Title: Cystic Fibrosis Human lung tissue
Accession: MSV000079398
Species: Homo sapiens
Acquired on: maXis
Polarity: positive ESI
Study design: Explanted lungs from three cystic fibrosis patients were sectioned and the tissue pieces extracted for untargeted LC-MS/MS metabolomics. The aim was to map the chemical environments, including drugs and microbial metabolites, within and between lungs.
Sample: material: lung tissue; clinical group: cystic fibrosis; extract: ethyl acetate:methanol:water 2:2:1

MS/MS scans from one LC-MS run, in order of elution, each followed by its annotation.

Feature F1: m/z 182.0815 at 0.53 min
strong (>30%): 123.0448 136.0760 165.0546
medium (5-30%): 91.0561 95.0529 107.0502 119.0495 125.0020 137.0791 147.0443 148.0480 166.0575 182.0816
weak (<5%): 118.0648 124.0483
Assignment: The ion is C9H12NO3+. Class: Carboxylic acids and derivatives.
Assigned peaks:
  182.0816 C9H12NO3+ (precursor)
  165.0546 C9H9O3+
  147.0443 C9H7O2+
  136.0760 C8H10NO+
  123.0448 C7H7O2+
  119.0495 C8H7O+
  118.0648 C8H8N+
  107.0502 C7H7O+

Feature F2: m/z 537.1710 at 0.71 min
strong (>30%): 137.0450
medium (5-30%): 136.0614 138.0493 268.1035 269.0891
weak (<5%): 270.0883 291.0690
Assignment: The ion is C20H25N8O10+. Class: Purine nucleosides.
Assigned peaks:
  270.0883 C14H12N3O3+
Ranked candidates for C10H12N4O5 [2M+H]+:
  Inosine, O=c1nc[nH]c2c1ncn2C1OC(CO)C(O)C1O: 30%
  none of these: 70%

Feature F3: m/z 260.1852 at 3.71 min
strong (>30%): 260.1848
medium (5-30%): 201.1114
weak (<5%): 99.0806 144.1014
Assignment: The ion is C13H26NO4+.
Assigned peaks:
  260.1848 C13H26NO4+ (precursor)
  201.1114 C10H17O4+
  144.1014 C7H14NO2+
  99.0806 C6H11O+
